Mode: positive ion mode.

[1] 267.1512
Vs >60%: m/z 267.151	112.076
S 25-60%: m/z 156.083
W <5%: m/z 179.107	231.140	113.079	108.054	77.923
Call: Unassigned. It comes off at 1.1 min.

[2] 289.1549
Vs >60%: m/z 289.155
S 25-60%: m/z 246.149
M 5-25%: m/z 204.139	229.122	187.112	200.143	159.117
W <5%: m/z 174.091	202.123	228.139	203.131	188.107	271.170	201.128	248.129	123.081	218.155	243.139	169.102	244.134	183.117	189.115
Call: Tentative composition C16H21N2O3+. Confidence 0.65. It comes off at 5.4 min.
Fragment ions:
- 289.155 precursor
- 248.129 C14H18NO3+ (loss of C2H3N)
- 246.149 C15H20NO2+ (loss of HNCO)
- 244.134 C15H18NO2+ (loss of CH3NO)
- 229.122 C15H17O2+ (loss of CH4N2O)
- 228.139 C15H18NO+ (loss of CH3NO2)
- 218.155 C14H20NO+ (loss of C2HNO2)
- 204.139 C13H18NO+ (loss of C3H3NO2)
- 202.123 C13H16NO+ (loss of C3H5NO2)
- 201.128 C14H17O+ (loss of C2H4N2O2)
- 200.143 C14H18N+ (loss of C2H3NO3)
- 188.107 C12H14NO+ (loss of C4H7NO2)
- 187.112 C13H15O+ (loss of C3H6N2O2)
- 183.117 C14H15+ (loss of C2H6N2O3)
- 174.091 C11H12NO+ (loss of C5H9NO2)
- 169.102 C13H13+ (loss of C3H8N2O3)
- 159.117 C12H15+ (loss of C4H6N2O3)
- 123.081 C8H11O+ (loss of C8H10N2O2)

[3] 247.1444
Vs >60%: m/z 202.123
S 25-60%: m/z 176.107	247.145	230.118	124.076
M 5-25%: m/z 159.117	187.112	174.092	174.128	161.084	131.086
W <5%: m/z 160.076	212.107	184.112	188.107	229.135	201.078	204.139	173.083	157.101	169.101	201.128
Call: Composition C14H19N2O2+; not identified further. Confidence 1.00. It comes off at 5.5 min.
Fragment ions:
- 247.145 precursor
- 230.118 C14H16NO2+ (loss of NH3)
- 202.123 C13H16NO+ (loss of CH3NO)
- 187.112 C13H15O+ (loss of CH4N2O)
- 176.107 C11H14NO+ (loss of C3H5NO)
- 174.128 C12H16N+ (loss of C2H3NO2)
- 174.092 C11H12NO+ (loss of C3H7NO)
- 160.076 C10H10NO+ (loss of C4H9NO)
- 159.117 C12H15+ (loss of C2H4N2O2)
- 131.086 C10H11+ (loss of C4H8N2O2)
- 124.076 C7H10NO+ (loss of C7H9NO)

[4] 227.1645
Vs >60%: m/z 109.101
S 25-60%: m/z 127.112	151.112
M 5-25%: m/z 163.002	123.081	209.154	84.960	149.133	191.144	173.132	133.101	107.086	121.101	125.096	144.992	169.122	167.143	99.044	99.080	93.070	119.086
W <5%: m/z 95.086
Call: Composition C13H23O3+; not identified further. Confidence 1.00. It comes off at 4.9 min.
Fragment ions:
- 209.154 C13H21O2+ (loss of H2O)
- 191.144 C13H19O+ (loss of 2 H2O)
- 173.132 C13H17+ (loss of 3 H2O)
- 169.122 C10H17O2+ (loss of C3H6O)
- 167.143 C11H19O+ (loss of C2H4O2)
- 151.112 C10H15O+ (loss of C3H8O2)
- 149.133 C11H17+ (loss of C2H6O3)
- 133.101 C10H13+ (loss of C3H10O3)
- 127.112 C8H15O+ (loss of C5H8O2)
- 125.096 C8H13O+ (loss of C5H10O2)
- 123.081 C8H11O+ (loss of C5H12O2)
- 121.101 C9H13+ (loss of C4H10O3)
- 119.086 C9H11+ (loss of C4H12O3)
- 109.101 C8H13+ (loss of C5H10O3)
- 107.086 C8H11+ (loss of C5H12O3)
- 99.080 C6H11O+ (loss of C7H12O2)
- 99.044 C5H7O2+ (loss of C8H16O)
- 95.086 C7H11+ (loss of C6H12O3)
- 93.070 C7H9+ (loss of C6H14O3)

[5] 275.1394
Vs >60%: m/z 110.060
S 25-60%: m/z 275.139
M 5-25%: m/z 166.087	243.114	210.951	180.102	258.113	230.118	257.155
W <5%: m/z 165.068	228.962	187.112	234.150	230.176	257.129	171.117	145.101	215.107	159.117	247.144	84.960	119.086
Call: Composition C15H19N2O3+; not identified further. Confidence 0.99. It comes off at 5.4 min.
Fragment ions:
- 275.139 precursor
- 258.113 C15H16NO3+ (loss of NH3)
- 243.114 C14H15N2O2+ (loss of CH4O)
- 230.118 C14H16NO2+ (loss of CH3NO)
- 187.112 C13H15O+ (loss of C2H4N2O2)
- 180.102 C10H14NO2+ (loss of C5H5NO)
- 166.087 C9H12NO2+ (loss of C6H7NO)
- 110.060 C6H8NO+ (loss of C9H11NO2)

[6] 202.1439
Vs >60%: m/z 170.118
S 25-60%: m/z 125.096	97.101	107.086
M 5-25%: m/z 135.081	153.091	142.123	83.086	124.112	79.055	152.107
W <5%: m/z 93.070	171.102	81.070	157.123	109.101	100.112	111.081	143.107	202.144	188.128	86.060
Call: Composition C10H20NO3+; not identified further. Confidence 1.00. It comes off at 5.6 min.
Fragment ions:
- 202.144 precursor
- 170.118 C9H16NO2+ (loss of CH4O)
- 153.091 C9H13O2+ (loss of CH7NO)
- 152.107 C9H14NO+ (loss of CH6O2)
- 142.123 C8H16NO+ (loss of C2H4O2)
- 135.081 C9H11O+ (loss of CH9NO2)
- 125.096 C8H13O+ (loss of C2H7NO2)
- 124.112 C8H14N+ (loss of C2H6O3)
- 107.086 C8H11+ (loss of C2H9NO3)
- 97.101 C7H13+ (loss of C3H7NO3)
- 93.070 C7H9+ (loss of C3H11NO3)
- 83.086 C6H11+ (loss of C4H9NO3)
- 79.055 C6H7+ (loss of C4H13NO3)

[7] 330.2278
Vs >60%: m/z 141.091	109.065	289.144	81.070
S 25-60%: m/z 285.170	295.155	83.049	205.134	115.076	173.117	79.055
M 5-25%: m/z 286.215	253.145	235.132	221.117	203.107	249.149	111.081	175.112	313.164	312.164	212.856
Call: Composition C17H32NO5+; not identified further. Confidence 0.92. It comes off at 5.7 min.
Fragment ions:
- 285.170 C15H25O5+ (loss of C2H7N)
- 249.149 C15H21O3+ (loss of C2H11NO2)
- 175.112 C12H15O+ (loss of C5H17NO4)
- 173.117 C9H17O3+ (loss of C8H15NO2)
- 141.091 C8H13O2+ (loss of C9H19NO3)
- 115.076 C6H11O2+
- 111.081 C7H11O+
- 109.065 C7H9O+
- 83.049 C5H7O+
- 81.070 C6H9+
- 79.055 C6H7+

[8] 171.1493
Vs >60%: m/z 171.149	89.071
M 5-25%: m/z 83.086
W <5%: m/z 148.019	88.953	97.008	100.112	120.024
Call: Likely formula C9H18N2O ([M+H]+, ion C9H19N2O+). Confidence 0.94. It comes off at 5.6 min.
Structure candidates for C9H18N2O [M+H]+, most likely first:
- 2-amino-N-cyclohexylpropanamide, CC(N)C(=O)NC1CCCCC1, p=0.08
- 2-(methylamino)-N-(1-methylcyclopentyl)acetamide, CNCC(=O)NC1(C)CCCC1, p=0.04
- 1-Cyclohexyl-3-ethylurea, CCNC(=O)NC1CCCCC1, p=0.04
- something else, p=0.84
Fragment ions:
- 171.149 precursor
- 89.071 C3H9N2O+ (loss of C6H10)
- 83.086 C6H11+ (loss of C3H8N2O)

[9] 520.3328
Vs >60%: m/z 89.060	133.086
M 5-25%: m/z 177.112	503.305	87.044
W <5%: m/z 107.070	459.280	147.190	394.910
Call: [M+NH4]+, C22H46O12, OCCOCCOCCOCCOCCOCCOCCOCCOCCOCCOCCO, undecaethylene glycol [level 2]. Compound class: Organooxygen compounds. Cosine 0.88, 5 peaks. It comes off at 4.3 min.
Fragment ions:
- 177.112 C8H17O4+ (piece *CCOCCOCCOCCO)
- 133.086 C6H13O3+ (piece *CCOCCOCCO)
- 89.060 C4H9O2+ (piece *CCOCCO)
- 87.044 C4H7O2+

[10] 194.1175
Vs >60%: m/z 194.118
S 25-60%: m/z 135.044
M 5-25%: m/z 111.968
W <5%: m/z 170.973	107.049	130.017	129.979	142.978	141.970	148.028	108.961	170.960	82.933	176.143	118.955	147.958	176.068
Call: Composition C11H16NO2+; not identified further. Confidence 0.96. It comes off at 2.5 min.
Structure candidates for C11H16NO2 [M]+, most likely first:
- (4-carboxyphenyl)methyl-trimethylazanium, C[N+](C)(C)Cc1ccc(C(=O)O)cc1, p=0.39
- something else, p=0.61
Fragment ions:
- 194.118 precursor
- 135.044 C8H7O2+ (loss of C3H9N)
- 107.049 C7H7O+ (loss of C4H9NO)

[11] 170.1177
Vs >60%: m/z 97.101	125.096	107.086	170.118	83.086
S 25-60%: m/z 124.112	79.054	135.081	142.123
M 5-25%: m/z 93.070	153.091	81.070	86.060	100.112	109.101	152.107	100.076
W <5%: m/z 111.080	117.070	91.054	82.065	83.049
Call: Composition C9H16NO2+; not identified further. May be an in-source fragment. Confidence 1.00. It comes off at 5.6 min.
Fragment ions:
- 170.118 precursor
- 153.091 C9H13O2+ (loss of NH3)
- 152.107 C9H14NO+ (loss of H2O)
- 142.123 C8H16NO+ (loss of CO)
- 135.081 C9H11O+ (loss of H2O + NH3)
- 125.096 C8H13O+ (loss of CH3NO)
- 124.112 C8H14N+ (loss of CH2O2)
- 117.070 C9H9+ (loss of 2 H2O + NH3)
- 111.080 C7H11O+ (loss of C2H5NO)
- 109.101 C8H13+ (loss of CH3NO2)
- 107.086 C8H11+ (loss of CH5NO2)
- 100.112 C6H14N+ (loss of C3H2O2)
- 100.076 C5H10NO+ (loss of C4H6O)
- 97.101 C7H13+ (loss of C2H3NO2)
- 93.070 C7H9+ (loss of C2H7NO2)
- 86.060 C4H8NO+ (loss of C5H8O)
- 83.086 C6H11+ (loss of C3H5NO2)
- 81.070 C6H9+ (loss of C3H7NO2)
- 79.054 C6H7+ (loss of C3H9NO2)

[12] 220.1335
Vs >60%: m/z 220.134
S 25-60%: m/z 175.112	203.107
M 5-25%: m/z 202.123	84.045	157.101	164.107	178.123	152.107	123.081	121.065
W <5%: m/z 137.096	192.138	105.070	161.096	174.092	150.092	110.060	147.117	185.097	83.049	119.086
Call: Composition C13H18NO2+; not identified further. Confidence 0.99. It comes off at 5.7 min.
Fragment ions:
- 220.134 precursor
- 203.107 C13H15O2+ (loss of NH3)
- 202.123 C13H16NO+ (loss of H2O)
- 192.138 C12H18NO+ (loss of CO)
- 185.097 C13H13O+ (loss of H2O + NH3)
- 178.123 C11H16NO+ (loss of C2H2O)
- 175.112 C12H15O+ (loss of CH3NO)
- 174.092 C11H12NO+ (loss of C2H6O)
- 164.107 C10H14NO+ (loss of C3H4O)
- 161.096 C11H13O+ (loss of C2H5NO)
- 157.101 C12H13+ (loss of CH5NO2)
- 152.107 C9H14NO+ (loss of C4H4O)
- 150.092 C9H12NO+ (loss of C4H6O)
- 147.117 C11H15+ (loss of C2H3NO2)
- 137.096 C9H13O+ (loss of C4H5NO)
- 123.081 C8H11O+ (loss of C5H7NO)
- 121.065 C8H9O+ (loss of C5H9NO)
- 119.086 C9H11+ (loss of C4H7NO2)
- 110.060 C6H8NO+ (loss of C7H10O)
- 105.070 C8H9+ (loss of C5H9NO2)
- 84.045 C4H6NO+ (loss of C9H12O)
- 83.049 C5H7O+ (loss of C8H11NO)

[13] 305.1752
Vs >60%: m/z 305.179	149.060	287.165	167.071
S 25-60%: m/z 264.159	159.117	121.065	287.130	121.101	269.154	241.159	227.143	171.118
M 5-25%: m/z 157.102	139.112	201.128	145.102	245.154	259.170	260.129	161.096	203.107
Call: Unknown. It comes off at 5.5 min.

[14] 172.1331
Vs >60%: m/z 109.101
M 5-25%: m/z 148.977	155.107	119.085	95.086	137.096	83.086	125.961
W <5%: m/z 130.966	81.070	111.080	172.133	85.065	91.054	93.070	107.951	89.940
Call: Likely formula C9H14O2 ([M+NH4]+, ion C9H18NO2+). Confidence 0.82. It comes off at 4.4 min.
Fragment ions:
- 172.133 precursor
- 155.107 C9H15O2+ (loss of NH3)
- 137.096 C9H13O+ (loss of H2O + NH3)
- 119.085 C9H11+ (loss of 2 H2O + NH3)
- 109.101 C8H13+ (loss of CH5NO2)
- 95.086 C7H11+ (loss of C2H7NO2)
- 83.086 C6H11+ (loss of C3H7NO2)
- 81.070 C6H9+ (loss of C3H9NO2)

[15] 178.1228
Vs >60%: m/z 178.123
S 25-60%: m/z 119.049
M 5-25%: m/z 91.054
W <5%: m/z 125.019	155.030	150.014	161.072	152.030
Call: Composition C11H16NO+; not identified further. Confidence 1.00. It comes off at 0.7 min.
Structure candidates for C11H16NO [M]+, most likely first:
- [(E)-2-(4-hydroxyphenyl)ethenyl]-trimethylazanium, C[N+](C)(C)C=Cc1ccc(O)cc1, p=0.12
- trimethyl(phenacyl)azanium, C[N+](C)(C)CC(=O)c1ccccc1, p=0.10
- trimethyl-(4-methylbenzoyl)azanium, Cc1ccc(C(=O)[N+](C)(C)C)cc1, p=0.06
- (2-formylphenyl)methyl-trimethylazanium, C[N+](C)(C)Cc1ccccc1C=O, p=0.05
- something else, p=0.67
Fragment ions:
- 178.123 precursor
- 119.049 C8H7O+ (loss of C3H9N)
- 91.054 C7H7+ (loss of C4H9NO)

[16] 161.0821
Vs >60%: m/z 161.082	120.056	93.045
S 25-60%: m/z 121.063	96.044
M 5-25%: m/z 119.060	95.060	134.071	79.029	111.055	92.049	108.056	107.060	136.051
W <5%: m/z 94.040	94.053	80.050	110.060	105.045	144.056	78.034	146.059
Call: Composition C8H9N4+; not identified further. Confidence 1.00. It comes off at 0.2 min.
Fragment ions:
- 161.082 precursor
- 134.071 C7H8N3+ (loss of HCN)
- 121.063 C6H7N3+•
- 120.056 C6H6N3+ (loss of C2H3N)
- 119.060 C7H7N2+ (loss of CH2N2)
- 108.056 C5H6N3+ (loss of C3H3N)
- 107.060 C6H7N2+ (loss of C2H2N2)
- 95.060 C5H7N2+ (loss of C3H2N2)
- 94.040 C4H4N3+ (loss of C4H5N)
- 93.045 C5H5N2+ (loss of C3H4N2)
- 92.049 C6H6N+ (loss of C2H3N3)
- 79.029 C4H3N2+ (loss of C4H6N2)

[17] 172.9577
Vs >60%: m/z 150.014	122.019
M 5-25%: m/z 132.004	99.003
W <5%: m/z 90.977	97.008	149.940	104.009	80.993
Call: No confident match or formula. It comes off at 0.6 min.

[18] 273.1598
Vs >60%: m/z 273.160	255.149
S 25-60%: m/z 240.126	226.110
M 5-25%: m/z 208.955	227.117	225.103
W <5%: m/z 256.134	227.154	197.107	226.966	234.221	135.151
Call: Likely formula C16H20N2O2 ([M+H]+, ion C16H21N2O2+). Confidence 0.96. It comes off at 3.3 min.
Fragment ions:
- 273.160 precursor
- 255.149 C16H19N2O+ (loss of H2O)
- 240.126 C15H16N2O+•
- 226.110 C14H14N2O+•
- 225.103 C14H13N2O+ (loss of C2H8O)

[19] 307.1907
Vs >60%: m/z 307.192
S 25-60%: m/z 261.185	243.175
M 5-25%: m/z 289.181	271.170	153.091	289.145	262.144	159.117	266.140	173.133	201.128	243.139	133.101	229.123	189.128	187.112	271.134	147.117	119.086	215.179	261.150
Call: Composition C18H27O4+; not identified further. Confidence 0.99. It comes off at 5.5 min.
Fragment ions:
- 307.192 precursor
- 289.181 C18H25O3+ (loss of H2O)
- 271.170 C18H23O2+ (loss of 2 H2O)
- 261.185 C17H25O2+ (loss of CH2O2)
- 243.175 C17H23O+ (loss of CH2O2 + H2O)
- 243.139 C16H19O2+ (loss of C2H8O2)
- 229.123 C15H17O2+ (loss of C3H10O2)
- 215.179 C16H23+ (loss of C2H4O4)
- 201.128 C14H17O+ (loss of C4H10O3)
- 189.128 C13H17O+ (loss of C5H10O3)
- 187.112 C13H15O+ (loss of C5H12O3)
- 173.133 C13H17+ (loss of C5H10O4)
- 159.117 C12H15+ (loss of C6H12O4)
- 153.091 C9H13O2+ (loss of C9H14O2)
- 147.117 C11H15+ (loss of C7H12O4)
- 133.101 C10H13+ (loss of C8H14O4)
- 119.086 C9H11+ (loss of C9H16O4)

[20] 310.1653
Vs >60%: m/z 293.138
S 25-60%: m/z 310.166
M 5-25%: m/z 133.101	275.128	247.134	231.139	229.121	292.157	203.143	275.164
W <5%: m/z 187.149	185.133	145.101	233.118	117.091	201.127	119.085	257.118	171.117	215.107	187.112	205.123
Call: Composition C16H24NO5+; not identified further. Confidence 1.00. It comes off at 5.6 min.
Fragment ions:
- 310.166 precursor
- 293.138 C16H21O5+ (loss of NH3)
- 275.128 C16H19O4+ (loss of H2O + NH3)
- 247.134 C15H19O3+ (loss of CH5NO2)
- 233.118 C14H17O3+ (loss of C2H7NO2)
- 231.139 C15H19O2+ (loss of CH5NO3)
- 203.143 C14H19O+ (loss of C2H5NO4)
- 187.149 C14H19+ (loss of C2H5NO5)
- 185.133 C14H17+ (loss of C2H7NO5)
- 145.101 C11H13+ (loss of C5H11NO5)
- 133.101 C10H13+ (loss of C6H11NO5)

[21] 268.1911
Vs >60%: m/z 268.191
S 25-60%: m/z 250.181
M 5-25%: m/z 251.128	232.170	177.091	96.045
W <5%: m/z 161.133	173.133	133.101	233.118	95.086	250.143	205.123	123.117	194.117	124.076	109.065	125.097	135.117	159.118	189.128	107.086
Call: Tentative composition C15H26NO3+. Confidence 0.90. It comes off at 5.4 min.
Fragment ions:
- 268.191 precursor
- 250.181 C15H24NO2+ (loss of H2O)
- 232.170 C15H22NO+ (loss of 2 H2O)
- 205.123 C13H17O2+ (loss of C2H9NO)
- 173.133 C13H17+ (loss of C2H9NO3)
- 161.133 C12H17+ (loss of C3H9NO3)
- 133.101 C10H13+ (loss of C5H13NO3)
- 123.117 C9H15+ (loss of C6H11NO3)
- 96.045 C5H6NO+ (loss of C10H20O2)
- 95.086 C7H11+ (loss of C8H15NO3)

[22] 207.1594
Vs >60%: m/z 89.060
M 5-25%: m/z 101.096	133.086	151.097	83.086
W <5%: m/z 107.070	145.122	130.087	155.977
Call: C10H22O4, seen as [M+H]+; assigned to Triethylene glycol monobutyl ether, CCCCOCCOCCOCCO. Class: Organooxygen compounds. Confidence 0.98. It comes off at 5.3 min.
Structure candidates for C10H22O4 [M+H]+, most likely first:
- Triethylene glycol monobutyl ether, CCCCOCCOCCOCCO, p=0.98
- something else, p=0.02
Fragment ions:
- 151.097 C6H15O4+ (piece *OCCOCCOCCO)
- 133.086 C6H13O3+ (piece *CCOCCOCCO)
- 107.070 C4H11O3+ (piece *OCCOCCO)
- 101.096 C6H13O+ (piece *CCOCCCC)
- 89.060 C4H9O2+ (piece *CCOCCO)
- 83.086 C6H11+ (loss of C4H12O4)

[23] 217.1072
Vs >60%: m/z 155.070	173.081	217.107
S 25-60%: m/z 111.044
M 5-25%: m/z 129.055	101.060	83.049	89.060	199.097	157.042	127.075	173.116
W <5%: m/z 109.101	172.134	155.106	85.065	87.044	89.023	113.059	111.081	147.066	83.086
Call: Composition C10H17O5+; not identified further. Confidence 0.99. It comes off at 4.6 min.
Fragment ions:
- 217.107 precursor
- 199.097 C10H15O4+ (loss of H2O)
- 173.081 C8H13O4+ (loss of C2H4O)
- 155.070 C8H11O3+ (loss of C2H6O2)
- 129.055 C6H9O3+ (loss of C4H8O2)
- 127.075 C7H11O2+ (loss of C3H6O3)
- 111.044 C6H7O2+ (loss of C4H10O3)
- 101.060 C5H9O2+ (loss of C5H8O3)
- 89.060 C4H9O2+ (loss of C6H8O3)
- 83.049 C5H7O+ (loss of C5H10O4)

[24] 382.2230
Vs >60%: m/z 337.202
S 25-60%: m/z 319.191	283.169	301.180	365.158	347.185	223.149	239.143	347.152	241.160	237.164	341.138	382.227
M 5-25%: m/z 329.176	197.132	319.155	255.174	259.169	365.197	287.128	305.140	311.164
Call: Likely formula C20H28O6 ([M+NH4]+, ion C20H32NO6+). Confidence 0.98. It comes off at 5.6 min.
Structure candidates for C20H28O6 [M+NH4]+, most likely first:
- Amarolide, CC1CC(O)C(=O)C2(C)C1CC1OC(=O)CC3C(C)C(=O)C(O)C2C13C, p=0.15
- CC12CCCC3(C)C1C(CC1(CO1)C31CCC3(COC(O)C3)O1)OC2=O, p=0.03
- something else, p=0.82
Fragment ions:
- 382.227 precursor
- 365.197 C20H29O6+ (loss of NH3)
- 347.185 C20H27O5+ (loss of H2O + NH3)
- 337.202 C19H29O5+ (loss of CH3NO)
- 329.176 C20H25O4+ (loss of 2 H2O + NH3)
- 319.191 C19H27O4+ (loss of CH5NO2)
- 319.155 C18H23O5+ (loss of C2H9NO)
- 311.164 C20H23O3+ (loss of H9NO3)
- 301.180 C19H25O3+ (loss of CH7NO3)
- 287.128 C17H19O4+ (loss of C3H13NO2)
- 283.169 C19H23O2+ (loss of CH9NO4)
- 259.169 C17H23O2+ (loss of C3H9NO4)
- 255.174 C18H23O+ (loss of C2H9NO5)
- 241.160 C17H21O+ (loss of C3H11NO5)
- 239.143 C17H19O+ (loss of C3H13NO5)
- 237.164 C18H21+ (loss of C2H11NO6)
- 223.149 C17H19+ (loss of C3H13NO6)
- 197.132 C15H17+ (loss of C5H15NO6)

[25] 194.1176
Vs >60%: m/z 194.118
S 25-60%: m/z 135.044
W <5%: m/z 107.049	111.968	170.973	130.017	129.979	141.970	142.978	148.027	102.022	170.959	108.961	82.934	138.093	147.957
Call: Composition C11H16NO2+; not identified further. Confidence 0.96. It comes off at 2.8 min.
Structure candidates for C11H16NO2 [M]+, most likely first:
- (4-carboxyphenyl)methyl-trimethylazanium, C[N+](C)(C)Cc1ccc(C(=O)O)cc1, p=0.39
- something else, p=0.61
Fragment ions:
- 194.118 precursor
- 135.044 C8H7O2+ (loss of C3H9N)
- 107.049 C7H7O+ (loss of C4H9NO)

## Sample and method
Source given for the study: environmental samples
Instrument: Q Exactive
Study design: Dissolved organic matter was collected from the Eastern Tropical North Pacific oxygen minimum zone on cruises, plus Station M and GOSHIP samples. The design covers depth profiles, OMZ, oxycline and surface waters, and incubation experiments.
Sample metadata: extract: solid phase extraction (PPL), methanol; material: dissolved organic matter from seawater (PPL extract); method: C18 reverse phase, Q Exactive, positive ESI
Title: Lab ETNP 2017 and 2018
